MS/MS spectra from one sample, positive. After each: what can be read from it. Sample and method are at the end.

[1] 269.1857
(50.017 0.03)  (61.029 0.04)(C2H5O2+)  (146.029 0.03)  (179.154 0.16)(C11H19N2+ loss of C3H6O3)  (191.154 0.29)(C12H19N2+ loss of C2H6O3)  (195.114 0.03)(C10H15N2O2+ loss of C4H10O)  (203.154 0.04)(C13H19N2+ loss of CH6O3)  (205.170 0.17)(C13H21N2+ loss of CH2O2 + H2O)  (213.123 0.28)(C10H17N2O3+ loss of C4H8)  (221.165 0.07)(C13H21N2O+ loss of CH4O2)  (221.899 0.06)  (233.165 0.43)(C14H21N2O+ loss of 2 H2O)  (248.808 0.03)  (251.176 0.27)(C14H23N2O2+ loss of H2O)  (269.186 1.00)(C14H25N2O3+ precursor)
Call: Likely formula C14H24N2O3 ([M+H]+, ion C14H25N2O3+). Likely class: Diazines. (p = 0.88). Elutes at 2.7 min.

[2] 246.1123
(80.050 0.09)(C5H6N+ loss of C9H10O3)  (93.070 0.06)(C7H9+ loss of C7H7NO3)  (94.065 0.04)(C6H8N+ loss of C8H8O3)  (107.049 0.06)(C7H7O+ loss of C7H9NO2)  (121.065 1.00)(C8H9O+ loss of C6H7NO2)  (133.065 0.10)(C9H9O+ loss of C5H7NO2)  (188.107 0.07)(C12H14NO+ loss of C2H2O2)  (200.107 0.41)(C13H14NO+ loss of CH2O2)  (228.102 0.59)(C14H14NO2+ loss of H2O)
Call: Ion formula C14H16NO3+; adduct and structure open. (p = 1.00). Elutes at 2.7 min.

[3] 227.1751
(72.045 0.05)(C3H6NO+ loss of C9H17NO)  (86.097 1.00)(C5H12N+ loss of C7H11NO2)  (114.091 0.16)(C6H12NO+ loss of C6H11NO)  (154.159 0.14)(C10H20N+ loss of C2H3NO2)  (182.154 0.26)(C11H20NO+ loss of CH3NO)  (199.180 0.10)(C11H23N2O+ loss of CO)  (227.175 0.32)(C12H23N2O2+ precursor)
Call: Ion formula C12H23N2O2+; adduct and structure open. Likely class: Carboxylic acids and derivatives. (p = 1.00). Elutes at 2.8 min.

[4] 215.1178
(71.950 0.04)  (74.097 0.40)  (83.086 0.07)(C6H11+ loss of C7H4N2O)  (85.062 0.05)  (97.102 0.08)  (107.049 0.08)(C7H7O+ loss of C6H8N2)  (108.068 0.05)  (109.076 0.40)(C6H9N2+ loss of C7H6O)  (116.053 0.06)  (125.096 0.08)  (137.071 1.00)(C7H9N2O+ loss of C6H6)  (142.003 0.04)  (215.117 0.96)(C13H15N2O+ precursor)
Call: Likely formula C13H14N2O ([M+H]+, ion C13H15N2O+). (p = 0.90). Elutes at 2.8 min.
Chance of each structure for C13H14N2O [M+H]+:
  0.13 Butrepyrazinone, Cc1nc(Cc2ccccc2)c(=O)[nH]c1C
  0.87 something else

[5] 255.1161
(70.066 0.45)(C4H8N+ loss of C8H11NO2S)  (125.071 0.09)(C6H9N2O+ loss of C6H10OS)  (130.069 0.18)(C6H12NS+ loss of C6H7NO2)  (156.048 0.09)(C7H10NOS+ loss of C5H9NO)  (199.053 1.00)(C8H11N2O2S+ loss of C4H8)  (201.069 0.11)(C8H13N2O2S+ loss of C4H6)  (223.146 0.08)  (227.120 0.05)  (255.115 0.15)(C12H19N2O2S+ precursor)
Call: Ion formula C12H19N2O2S+; adduct and structure open. Likely class: Carboxylic acids and derivatives. (p = 0.99). Elutes at 2.9 min.

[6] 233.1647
(86.097 0.48)(C5H12N+ loss of C9H9NO)  (91.055 0.04)(C7H7+ loss of C7H14N2O)  (105.070 0.38)(C8H9+ loss of C6H12N2O)  (120.081 0.85)(C8H10N+ loss of C6H11NO)  (129.070 0.05)(C10H9+ loss of C4H12N2O)  (132.081 0.21)(C9H10N+ loss of C5H11NO)  (146.097 0.04)(C10H12N+ loss of C4H9NO)  (188.143 1.00)(C13H18N+ loss of CH3NO)  (223.145 0.05)  (233.166 0.23)(C14H21N2O+ precursor)
Call: Ion formula C14H21N2O+; adduct and structure open. Likely class: Carboxylic acids and derivatives. (p = 0.99). Elutes at 2.9 min.

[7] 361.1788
(55.055 0.14)(C4H7+)  (83.050 1.00)(C5H7O+)  (112.075 0.09)(C6H10NO+)  (114.037 0.07)(C5H8NS+)  (154.086 0.89)(C8H12NO2+)  (208.766 0.06)  (221.894 0.17)  (231.116 0.22)(C10H19N2O2S+ loss of C6H10O3)  (261.128 0.08)(C11H21N2O3S+ loss of C5H8O2)  (285.936 0.06)  (303.308 0.06)  (333.089 0.28)  (343.167 0.20)
Call: Likely formula C16H28N2O5S ([M+H]+, ion C16H29N2O5S+). (p = 0.98). Elutes at 2.9 min.

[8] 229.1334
(95.086 0.01)(C7H11+ loss of C7H6N2O)  (107.049 0.21)(C7H7O+ loss of C7H10N2)  (122.084 0.32)(C7H10N2+•)  (123.092 0.24)(C7H11N2+ loss of C7H6O)  (135.092 0.03)(C8H11N2+ loss of C6H6O)  (229.133 1.00)(C14H17N2O+ precursor)
Call: Likely formula C14H16N2O ([M+H]+, ion C14H17N2O+). (p = 0.99). Elutes at 2.9 min.

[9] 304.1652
(69.070 0.04)(C5H9+)  (85.040 0.18)(C3H5N2O+)  (86.097 0.08)(C5H12N+)  (94.065 0.08)(C6H8N+)  (96.081 0.04)(C6H10N+)  (113.035 0.18)(C4H5N2O2+ loss of C12H17NO)  (113.107 0.13)(C6H13N2+ loss of C10H9NO3)  (141.102 1.00)(C7H13N2O+ loss of C9H9NO2)  (169.097 0.54)(C8H13N2O2+ loss of C8H9NO)  (174.055 0.17)(C10H8NO2+ loss of C6H14N2O)  (211.107 0.79)(C10H15N2O3+ loss of C6H7N)  (223.147 0.06)
Call: Likely formula C16H21N3O3 ([M+H]+, ion C16H22N3O3+). Likely class: Carboxylic acids and derivatives. (p = 0.98). Elutes at 3.0 min.
Chance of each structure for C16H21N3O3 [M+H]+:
  0.16 CC(C)CC1NC(=O)C(CC(=O)Nc2ccccc2)NC1=O (in silico)
  0.84 something else

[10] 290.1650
(105.070 0.17)(C8H9+ loss of C11H11N3)  (130.065 0.04)(C9H8N+ loss of C10H12N2)  (132.081 0.15)(C9H10N+ loss of C10H10N2)  (159.092 1.00)(C10H11N2+ loss of C9H9N)  (169.076 0.20)(C11H9N2+ loss of C8H11N)  (223.157 0.06)  (290.165 0.20)(C19H20N3+ precursor)
Call: Likely formula C19H19N3 ([M+H]+, ion C19H20N3+). (p = 0.73). Elutes at 3.0 min.

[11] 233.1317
(57.071 0.41)(C4H9+ loss of C6H12N2O2S)  (72.045 0.14)(C3H6NO+ loss of C7H15NOS)  (78.038 0.15)(C2H8NS+ loss of C8H13NO2)  (85.065 0.45)(C5H9O+ loss of C5H12N2OS)  (102.037 0.21)(C4H8NS+ loss of C6H13NO2)  (114.091 0.17)(C6H12NO+ loss of C4H9NOS)  (131.064 0.15)(C5H11N2S+ loss of C5H10O2)  (132.048 0.20)(C5H10NOS+ loss of C5H11NO)  (149.074 0.82)(C5H13N2OS+ loss of C5H8O)  (156.102 1.00)(C8H14NO2+ loss of C2H7NS)  (215.119 0.06)  (233.130 0.11)(C10H21N2O2S+ precursor)
Call: Likely formula C10H20N2O2S ([M+H]+, ion C10H21N2O2S+). Likely class: Carboxylic acids and derivatives. (p = 0.84). Elutes at 3.1 min.
Chance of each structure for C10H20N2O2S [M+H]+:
  0.13 CC(C)CC(=O)NCCC(=O)NCCS (in silico)
  0.87 something else

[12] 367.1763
(70.066 0.12)(C4H8N+)  (153.102 0.14)(C8H13N2O+)  (159.092 0.25)(C10H11N2+)  (181.097 1.00)(C9H13N2O2+ loss of C11H10N2O)
Call: Likely formula C20H22N4O3 ([M+H]+, ion C20H23N4O3+). Likely class: Carboxylic acids and derivatives. (p = 0.73). Elutes at 3.2 min.

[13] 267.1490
(120.081 1.00)(C8H10N+ loss of C9H9NO)  (121.065 0.10)(C8H9O+ loss of C9H10N2)  (130.065 0.31)(C9H8N+ loss of C8H11NO)  (131.073 0.12)(C9H9N+•)  (201.897 0.05)  (222.127 0.45)(C16H16N+ loss of CH3NO)  (223.171 0.10)  (267.148 0.09)(C17H19N2O+ precursor)
Call: Ion formula C17H19N2O+; adduct and structure open. (p = 0.99). Elutes at 3.2 min.

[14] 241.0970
(178.090 0.05)  (178.951 0.12)  (185.071 0.26)(C11H9N2O+ loss of C3H4O)  (211.086 1.00)(C13H11N2O+ loss of CH2O)  (213.067 0.05)(C12H9N2O2+ loss of C2H4)  (223.086 0.65)(C14H11N2O+ loss of H2O)  (223.160 0.09)  (241.097 0.61)(C14H13N2O2+ precursor)
Call: Likely formula C14H12N2O2 ([M+H]+, ion C14H13N2O2+). (p = 0.99). Elutes at 3.2 min.
Chance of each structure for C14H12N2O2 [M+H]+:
  0.21 3-hydroxy-1-(9H-pyrido[3,4-b]indol-1-yl)propan-1-one, O=C(CCO)c1nccc2c1[nH]c1ccccc12 (in silico)
  0.79 something else

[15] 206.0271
(86.006 0.13)(C3H4NS+ loss of C7H4O2)  (88.022 0.08)  (116.053 0.20)  (121.028 1.00)(C7H5O2+ loss of C3H3NS)  (129.996 0.51)(C4H4NO2S+ loss of C6H4)  (206.027 0.19)(C10H8NO2S+ precursor)
Call: Ion formula C10H8NO2S+; adduct and structure open. Likely class: Organooxygen compounds. (p = 0.98). Elutes at 3.2 min.

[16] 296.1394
(70.066 0.14)(C4H8N+)  (125.071 0.10)(C6H9N2O+ loss of C11H9NO)  (130.065 0.20)(C9H8N+ loss of C8H10N2O2)  (143.072 0.06)  (144.081 0.51)(C10H10N+ loss of C7H8N2O2)  (154.065 0.28)(C11H8N+ loss of C6H10N2O2)  (156.081 0.15)(C11H10N+ loss of C6H8N2O2)  (171.092 0.26)(C11H11N2+ loss of C6H7NO2)  (182.060 1.00)(C12H8NO+ loss of C5H10N2O)  (184.076 0.05)(C12H10NO+ loss of C5H8N2O)  (199.086 0.21)(C12H11N2O+ loss of C5H7NO)  (216.896 0.06)  (223.150 0.08)  (223.170 0.05)  (251.118 0.06)(C16H15N2O+ loss of CH3NO)  (268.144 0.13)(C16H18N3O+ loss of CO)  (271.274 0.05)  (296.139 0.57)(C17H18N3O2+ precursor)
Call: Likely formula C17H17N3O2 ([M+H]+, ion C17H18N3O2+). (p = 0.98). Elutes at 3.2 min.
Chance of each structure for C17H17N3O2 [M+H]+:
  0.48 O=C1C2Cc3c([nH]c4ccccc34)CN2C(=O)C2CCCN12
  0.05 Cc1[nH]c2ccccc2c1C=C1NC(=O)C2CCCN2C1=O
  0.04 O=C1C2Cc3c([nH]c4ccccc34)CN2C(=O)CN1C1CC1
  0.43 something else

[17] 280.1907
(57.070 0.08)(C4H9+)  (70.066 0.14)(C4H8N+)  (95.049 0.04)(C6H7O+ loss of C10H19NO2)  (109.065 0.04)(C7H9O+ loss of C9H17NO2)  (112.076 0.04)(C6H10NO+ loss of C10H16O2)  (127.112 0.04)(C8H15O+ loss of C8H11NO2)  (138.054 0.06)(C7H8NO2+ loss of C9H18O)  (154.086 0.30)(C8H12NO2+ loss of C8H14O)  (169.122 0.08)(C10H17O2+ loss of C6H9NO)  (211.131 0.04)  (235.169 0.11)(C15H23O2+ loss of CH3NO)  (262.180 0.07)(C16H24NO2+ loss of H2O)  (263.164 1.00)(C16H23O3+ loss of NH3)  (280.190 0.46)(C16H26NO3+ precursor)
Call: Ion formula C16H26NO3+; adduct and structure open. (p = 1.00). Elutes at 3.3 min.

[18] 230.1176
(57.071 0.12)(C4H9+ loss of C10H7NO2)  (71.086 0.08)(C5H11+ loss of C9H5NO2)  (80.050 0.04)(C5H6N+ loss of C9H10O2)  (85.102 0.05)  (105.070 1.00)(C8H9+ loss of C6H7NO2)  (117.070 0.08)(C9H9+ loss of C5H7NO2)  (172.112 0.23)(C12H14N+ loss of C2H2O2)  (184.112 0.48)(C13H14N+ loss of CH2O2)  (212.107 0.40)(C14H14NO+ loss of H2O)  (230.117 0.05)(C14H16NO2+ precursor)
Call: Likely formula C14H15NO2 ([M+H]+, ion C14H16NO2+). (p = 0.98). Elutes at 3.6 min.
Chance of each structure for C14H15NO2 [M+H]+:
  0.30 Ganodine, O=Cc1ccc(CO)n1CCc1ccccc1
  0.06 O=C(CO)c1cccn1CCc1ccccc1 (in silico)
  0.64 something else

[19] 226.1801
(55.055 0.28)(C4H7+ loss of C9H17NO2)  (57.071 0.23)(C4H9+ loss of C9H15NO2)  (67.055 0.20)(C5H7+ loss of C8H17NO2)  (69.070 0.40)(C5H9+ loss of C8H15NO2)  (71.086 0.16)(C5H11+ loss of C8H13NO2)  (79.055 0.12)(C6H7+ loss of C7H17NO2)  (81.070 0.65)(C6H9+ loss of C7H15NO2)  (83.086 0.67)(C6H11+ loss of C7H13NO2)  (93.070 0.22)(C7H9+ loss of C6H15NO2)  (95.086 0.47)(C7H11+ loss of C6H13NO2)  (97.065 0.17)(C6H9O+ loss of C7H15NO)  (97.102 0.42)(C7H13+ loss of C6H11NO2)  (100.076 0.11)(C5H10NO+ loss of C8H14O)  (107.086 0.40)(C8H11+ loss of C5H13NO2)  (109.101 0.12)(C8H13+ loss of C5H11NO2)  (110.097 0.10)(C7H12N+ loss of C6H12O2)  (111.081 0.18)(C7H11O+ loss of C6H13NO)  (114.092 0.10)(C6H12NO+ loss of C7H12O)  (121.101 0.32)(C9H13+ loss of C4H11NO2)  (124.112 0.19)(C8H14N+ loss of C5H10O2)  (135.117 0.10)(C10H15+ loss of C3H9NO2)  (138.127 0.11)(C9H16N+ loss of C4H8O2)  (163.148 0.56)(C12H19+ loss of CH5NO2)  (173.132 0.11)  (180.175 1.00)(C12H22N+ loss of CH2O2)  (181.158 0.21)(C12H21O+ loss of CH3NO)  (198.185 0.11)  (226.180 0.89)(C13H24NO2+ precursor)
Call: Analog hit: FA 13:1;O2 | [M+H-H2O]+ | delta -0.9840 | +HN -O. Ion formula C13H24NO2+. Reads as O replaced by NH (such as acid to amide). Treat the relationship as a lead only. Elutes at 3.7 min.

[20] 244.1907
(57.071 0.10)(C4H9+ loss of C9H17NO3)  (58.066 0.05)(C3H8N+ loss of C10H18O3)  (67.055 0.09)(C5H7+ loss of C8H19NO3)  (69.070 0.09)(C5H9+ loss of C8H17NO3)  (71.086 0.05)(C5H11+ loss of C8H15NO3)  (81.070 0.18)(C6H9+ loss of C7H17NO3)  (83.086 0.19)(C6H11+ loss of C7H15NO3)  (93.070 0.06)(C7H9+ loss of C6H17NO3)  (95.086 0.13)(C7H11+ loss of C6H15NO3)  (97.065 0.08)(C6H9O+ loss of C7H17NO2)  (97.101 0.08)(C7H13+ loss of C6H13NO3)  (98.062 0.05)  (102.104 0.05)  (107.086 0.10)(C8H11+ loss of C5H15NO3)  (110.097 0.04)(C7H12N+ loss of C6H14O3)  (121.101 0.10)(C9H13+ loss of C4H13NO3)  (124.130 0.04)  (138.128 0.05)(C9H16N+ loss of C4H10O3)  (151.036 0.05)  (163.148 0.25)(C12H19+ loss of CH7NO3)  (173.131 0.06)  (180.175 0.49)(C12H22N+ loss of CH2O2 + H2O)  (181.158 0.10)(C12H21O+ loss of CH5NO2)  (198.185 0.10)(C12H24NO+ loss of CH2O2)  (226.180 1.00)(C13H24NO2+ loss of H2O)  (228.969 0.08)  (231.969 0.04)
Call: Likely formula C13H25NO3 ([M+H]+, ion C13H26NO3+). Likely class: Fatty Acyls. (p = 0.96). Elutes at 3.7 min.
Chance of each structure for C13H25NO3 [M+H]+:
  0.21 13-amino-13-oxotridecanoic acid, NC(=O)CCCCCCCCCCCC(=O)O (in silico)
  0.79 something else

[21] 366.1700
(89.979 0.05)  (93.070 0.07)(C7H9+)  (112.941 0.05)  (116.100 0.05)  (121.065 1.00)(C8H9O+)  (156.080 0.23)(C11H10N+)  (168.080 0.12)(C12H10N+ loss of C10H14O4)  (182.190 0.10)  (183.193 0.15)  (186.090 0.09)  (223.145 0.09)  (223.166 0.07)  (264.138 0.11)(C18H18NO+ loss of C4H6O3)  (276.139 0.32)(C19H18NO+ loss of C3H6O3)  (288.138 0.15)(C20H18NO+ loss of C2H6O3)  (306.148 0.27)(C20H20NO2+ loss of C2H4O2)  (330.147 0.07)  (366.168 0.24)(C22H24NO4+ precursor)
Call: Ion formula C22H24NO4+; adduct and structure open. (p = 0.95). Elutes at 3.8 min.

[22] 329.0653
(169.065 0.17)(C12H9O+ loss of C5H4O6)  (177.017 0.04)  (197.060 0.24)(C13H9O2+ loss of C4H4O5)  (220.258 0.09)  (225.054 0.05)(C14H9O3+ loss of C3H4O4)  (227.070 0.07)(C14H11O3+ loss of C3H2O4)  (253.049 0.04)  (255.065 0.18)(C15H11O4+ loss of C2H2O3)  (283.060 1.00)(C16H11O5+ loss of CH2O2)  (296.032 0.31)  (311.054 0.18)
Call: Likely formula C17H12O7 ([M+H]+, ion C17H13O7+). (p = 0.95). Elutes at 3.8 min.

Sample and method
Organism or sample type: Pseudomonas donghuensis
MS platform: Q Exactive HF
Study design: Non-targeted metabolomics compares Pseudomonas donghuensis SVBP6 wild type with a mutant strain, sampled at different growth phases, to find a fungistatic metabolite. Medium-only controls and blanks are included.
Strain: SVBP6
Genotype: wild type
Project: Pseudomonas donghuensis - fungistatic metabolite - Kinetic profile
